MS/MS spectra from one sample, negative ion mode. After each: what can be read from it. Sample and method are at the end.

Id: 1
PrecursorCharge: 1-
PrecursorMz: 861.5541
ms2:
  - [78.959, 16, "O3P-"]
  - [96.970, 5, "H2O4P-"]
  - [152.996, 18, "C3H6O5P-"]
  - [223.001, 9, "C6H8O7P-"]
  - [241.012, 39, "C6H10O8P-"]
  - [259.022, 4, "C6H12O9P-"]
  - [279.233, 14, "C18H31O2-"]
  - [281.249, 100, "C18H33O2-"]
  - [283.264, 13, "C18H35O2-"]
  - [297.038, 4, "C9H14O9P-"]
  - [417.241, 3]
Annotation: PI 18:1_18:1, C45H83O13P, [M-H]-; phosphatidylinositol by its class-specific fragments. Chain lengths come from the fragments; sn-positions and double-bond positions are open. RT = 11.0 min

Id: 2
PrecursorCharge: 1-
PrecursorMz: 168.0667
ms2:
  - [108.045, 5, "C6H6NO- (C2H4O2 lost)"]
  - [121.053, 4]
  - [122.061, 31, "C7H8NO- (CH2O2 lost)"]
  - [132.868, 4]
  - [138.056, 16, "C7H8NO2- (CH2O lost)"]
  - [150.056, 100, "C8H8NO2- (H2O lost)"]
  - [166.051, 25]
  - [168.067, 32, "C8H10NO3- precursor"]
Annotation: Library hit: pyridoxine; C8H11NO3; [M-H]-; Cc1ncc(CO)c(CO)c1O. RT = 11.3 min

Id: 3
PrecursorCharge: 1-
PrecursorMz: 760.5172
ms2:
  - [78.959, 55, "O3P-"]
  - [96.970, 10, "H2O4P-"]
  - [152.996, 100, "C3H6O5P-"]
  - [253.217, 33, "C16H29O2-"]
  - [255.233, 80, "C16H31O2-"]
  - [281.249, 46, "C18H33O2-"]
  - [283.264, 100, "C18H35O2-"]
  - [391.226, 4]
  - [419.257, 3]
Annotation: C40H75NO10P-; most likely C40H76NO10P as [M-H]-. No structure assigned. Likely class: Glycerophospholipids. RT = 11.1 min

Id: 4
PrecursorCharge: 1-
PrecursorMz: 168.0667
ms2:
  - [108.045, 6, "C6H6NO- (C2H4O2 lost)"]
  - [121.053, 4]
  - [122.061, 32, "C7H8NO- (CH2O2 lost)"]
  - [138.056, 15, "C7H8NO2- (CH2O lost)"]
  - [150.056, 100, "C8H8NO2- (H2O lost)"]
  - [166.051, 28]
  - [168.067, 31, "C8H10NO3- precursor"]
Annotation: Level 2: pyridoxine | C8H11NO3 | [M-H]- | c1nc(C)c(O)c(CO)c1CO. RT = 10.9 min

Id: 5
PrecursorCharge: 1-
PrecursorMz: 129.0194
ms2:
  - [85.029, 100, "C4H5O2- (CO2 lost)"]
  - [129.020, 9, "C5H5O4- precursor"]
Annotation: C5H5O4-; most likely C5H6O4 as [M-H]-. No structure assigned. RT = 11.3 min.
Structure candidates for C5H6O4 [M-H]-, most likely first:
- Itaconic acid, C=C(CC(=O)O)C(=O)O 0.26
- 3-hydroxy-4-oxopent-2-enoic acid, CC(=O)C(O)=CC(=O)O 0.04
- other 0.70

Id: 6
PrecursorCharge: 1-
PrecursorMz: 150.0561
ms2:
  - [92.928, 4]
  - [110.061, 2]
  - [121.053, 4, "C7H7NO-•"]
  - [122.061, 27, "C7H8NO- (CO lost)"]
  - [133.016, 1]
  - [135.033, 1]
  - [150.056, 100, "C8H8NO2- precursor"]
Annotation: Composition C8H8NO2-; not identified further. RT = 11.0 min

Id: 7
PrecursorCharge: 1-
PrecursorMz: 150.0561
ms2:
  - [92.928, 7]
  - [107.038, 1]
  - [110.061, 2]
  - [121.053, 4, "C7H7NO-•"]
  - [122.061, 25, "C7H8NO- (CO lost)"]
  - [133.016, 1]
  - [135.033, 1]
  - [150.056, 100, "C8H8NO2- precursor"]
Annotation: Composition C8H8NO2-; not identified further. RT = 11.1 min

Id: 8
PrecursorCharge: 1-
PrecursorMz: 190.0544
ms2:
  - [84.045, 16, "C4H6NO-"]
  - [98.061, 23, "C5H8NO- (C2H4O2S lost)"]
  - [112.040, 9, "C5H6NO2- (C2H6OS lost)"]
  - [142.051, 72, "C6H8NO3- (CH4S lost)"]
  - [147.031, 16]
  - [148.044, 100, "C5H10NO2S- (C2H2O lost)"]
  - [190.055, 38, "C7H12NO3S- precursor"]
Annotation: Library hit: N-acetyl-dl-methionine; C7H13NO3S; [M-H]-; CSCCC(N=C(C)O)C(=O)O. RT = 11.2 min

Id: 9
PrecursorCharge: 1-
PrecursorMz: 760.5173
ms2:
  - [78.959, 55, "O3P-"]
  - [96.970, 8, "H2O4P-"]
  - [152.996, 99, "C3H6O5P-"]
  - [253.217, 33, "C16H29O2-"]
  - [255.233, 77, "C16H31O2-"]
  - [281.249, 43, "C18H33O2-"]
  - [283.264, 100, "C18H35O2-"]
  - [419.257, 4]
Annotation: C40H75NO10P-; most likely C40H76NO10P as [M-H]-. No structure assigned. RT = 11.3 min

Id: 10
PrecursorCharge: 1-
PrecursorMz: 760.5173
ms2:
  - [78.959, 55, "O3P-"]
  - [96.970, 9, "H2O4P-"]
  - [152.996, 100, "C3H6O5P-"]
  - [253.217, 33, "C16H29O2-"]
  - [255.233, 76, "C16H31O2-"]
  - [281.249, 44, "C18H33O2-"]
  - [283.264, 98, "C18H35O2-"]
  - [391.226, 3]
Annotation: C40H75NO10P-; most likely C40H76NO10P as [M-H]-. No structure assigned. RT = 11.0 min

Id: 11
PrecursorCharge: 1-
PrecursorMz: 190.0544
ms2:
  - [84.045, 17, "C4H6NO-"]
  - [98.061, 21, "C5H8NO- (C2H4O2S lost)"]
  - [112.040, 11, "C5H6NO2- (C2H6OS lost)"]
  - [142.051, 77, "C6H8NO3- (CH4S lost)"]
  - [147.031, 21]
  - [148.044, 100, "C5H10NO2S- (C2H2O lost)"]
  - [190.055, 38, "C7H12NO3S- precursor"]
Annotation: [M-H]-, C7H13NO3S, CSCCC(N=C(C)O)C(=O)O, N-acetyl-dl-methionine [level 2]. RT = 11.1 min

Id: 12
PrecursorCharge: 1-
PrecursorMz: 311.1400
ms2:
  - [71.025, 89, "C2H3N2O-"]
  - [91.055, 99, "C7H7-"]
  - [118.066, 7, "C8H8N-"]
  - [146.061, 26, "C9H8NO-"]
  - [147.045, 65, "C9H7O2-"]
  - [163.088, 28, "C9H11N2O-"]
  - [164.072, 74, "C9H10NO2-"]
  - [175.088, 100, "C10H11N2O-"]
  - [250.124, 21, "C17H16NO- (CH3NO2 lost)"]
  - [267.150, 3]
  - [311.140, 58, "C18H19N2O3- precursor"]
Annotation: [M-H]- of C18H20N2O3: Phe-Phe, NC(Cc1ccccc1)C(=O)NC(Cc1ccccc1)C(=O)O, or an isomer much like it. RT = 11.4 min.
Structure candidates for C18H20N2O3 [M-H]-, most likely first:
- Phe-Phe, NC(Cc1ccccc1)C(=O)NC(Cc1ccccc1)C(=O)O 0.97
- other 0.03

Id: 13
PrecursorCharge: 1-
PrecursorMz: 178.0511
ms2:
  - [134.061, 100, "C8H8NO- (CO2 lost)"]
  - [178.051, 74, "C9H8NO3- precursor"]
Annotation: C9H8NO3-; most likely C9H9NO3 as [M-H]-. No structure assigned. RT = 11.2 min.
Structure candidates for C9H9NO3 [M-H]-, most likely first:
- Hippuric acid, O=C(O)CNC(=O)c1ccccc1 0.41
- 4-Acetamidobenzoic acid, CC(=O)Nc1ccc(C(=O)O)cc1 0.10
- 2-(4-hydroxyphenyl)ethenylcarbamic acid, O=C(O)NC=Cc1ccc(O)cc1 0.03
- other 0.46

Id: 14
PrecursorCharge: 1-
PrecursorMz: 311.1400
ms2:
  - [71.025, 84, "C2H3N2O-"]
  - [91.055, 98, "C7H7-"]
  - [118.066, 4, "C8H8N-"]
  - [146.061, 25, "C9H8NO-"]
  - [147.045, 63, "C9H7O2-"]
  - [163.088, 41, "C9H11N2O-"]
  - [164.072, 75, "C9H10NO2-"]
  - [175.088, 100, "C10H11N2O-"]
  - [250.124, 20, "C17H16NO- (CH3NO2 lost)"]
  - [311.141, 50, "C18H19N2O3- precursor"]
Annotation: [M-H]- of C18H20N2O3: Phe-Phe, NC(Cc1ccccc1)C(=O)NC(Cc1ccccc1)C(=O)O, or an isomer much like it. RT = 11.3 min.
Structure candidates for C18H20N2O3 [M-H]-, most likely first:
- Phe-Phe, NC(Cc1ccccc1)C(=O)NC(Cc1ccccc1)C(=O)O 0.97
- other 0.03

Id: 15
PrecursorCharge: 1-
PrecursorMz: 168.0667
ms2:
  - [108.046, 6, "C6H6NO- (C2H4O2 lost)"]
  - [121.053, 4]
  - [122.061, 31, "C7H8NO- (CH2O2 lost)"]
  - [138.056, 16, "C7H8NO2- (CH2O lost)"]
  - [150.056, 100, "C8H8NO2- (H2O lost)"]
  - [166.051, 26]
  - [168.067, 33, "C8H10NO3- precursor"]
Annotation: [M-H]-, C8H11NO3, Cc1ncc(CO)c(CO)c1O, pyridoxine [level 2]. RT = 11.2 min

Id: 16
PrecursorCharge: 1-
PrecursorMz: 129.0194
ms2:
  - [85.029, 100, "C4H5O2- (CO2 lost)"]
  - [129.019, 10, "C5H5O4- precursor"]
Annotation: C5H5O4-; most likely C5H6O4 as [M-H]-. No structure assigned. RT = 11.2 min.
Structure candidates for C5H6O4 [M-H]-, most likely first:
- Itaconic acid, C=C(CC(=O)O)C(=O)O 0.26
- 3-hydroxy-4-oxopent-2-enoic acid, CC(=O)C(O)=CC(=O)O 0.04
- other 0.70

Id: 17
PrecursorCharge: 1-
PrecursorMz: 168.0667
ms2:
  - [108.046, 6, "C6H6NO- (C2H4O2 lost)"]
  - [121.053, 4]
  - [122.061, 30, "C7H8NO- (CH2O2 lost)"]
  - [138.056, 15, "C7H8NO2- (CH2O lost)"]
  - [150.056, 100, "C8H8NO2- (H2O lost)"]
  - [166.051, 26]
  - [168.067, 30, "C8H10NO3- precursor"]
Annotation: Putatively pyridoxine (C8H11NO3, [M-H]-): Cc1ncc(CO)c(CO)c1O. RT = 11.0 min

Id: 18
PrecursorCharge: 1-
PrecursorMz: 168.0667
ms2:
  - [108.046, 6, "C6H6NO- (C2H4O2 lost)"]
  - [121.053, 4]
  - [122.061, 33, "C7H8NO- (CH2O2 lost)"]
  - [132.868, 4]
  - [138.056, 16, "C7H8NO2- (CH2O lost)"]
  - [150.056, 100, "C8H8NO2- (H2O lost)"]
  - [166.051, 27]
  - [168.067, 34, "C8H10NO3- precursor"]
Annotation: [M-H]- of pyridoxine (C8H11NO3); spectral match. c1(CO)cnc(C)c(O)c1CO. RT = 11.4 min

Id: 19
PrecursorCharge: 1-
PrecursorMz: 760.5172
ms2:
  - [78.959, 57, "O3P-"]
  - [96.970, 9, "H2O4P-"]
  - [152.996, 97, "C3H6O5P-"]
  - [253.217, 34, "C16H29O2-"]
  - [255.233, 75, "C16H31O2-"]
  - [281.249, 45, "C18H33O2-"]
  - [283.264, 100, "C18H35O2-"]
  - [419.257, 3]
  - [437.268, 3]
Annotation: C40H75NO10P-; most likely C40H76NO10P as [M-H]-. No structure assigned. RT = 11.4 min

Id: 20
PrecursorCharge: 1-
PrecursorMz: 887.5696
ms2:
  - [78.959, 31, "O3P-"]
  - [96.970, 9, "H2O4P-"]
  - [152.996, 34, "C3H6O5P-"]
  - [223.001, 16, "C6H8O7P-"]
  - [241.012, 68, "C6H10O8P-"]
  - [259.022, 8, "C6H12O9P-"]
  - [283.264, 100, "C18H35O2-"]
  - [284.268, 12]
  - [297.038, 7, "C9H14O9P-"]
  - [303.233, 8, "C20H31O2-"]
  - [304.236, 9]
  - [305.249, 82, "C20H33O2-"]
  - [315.049, 5, "C9H16O10P-"]
  - [419.257, 5, "C21H40O6P-"]
Annotation: Lipid: PI 18:0_20:3 (C47H85O13P, [M-H]-). Double-bond positions are not determined. RT = 11.0 min

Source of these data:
Organism: Mus musculus
MS platform: Thermo Exactive Plus Orbitrap
Time: 9 h
Method: HILIC, negative mode
Material: bone marrow-derived macrophages
Genotype: wild type
Treatment: cystine starvation plus LPS
Run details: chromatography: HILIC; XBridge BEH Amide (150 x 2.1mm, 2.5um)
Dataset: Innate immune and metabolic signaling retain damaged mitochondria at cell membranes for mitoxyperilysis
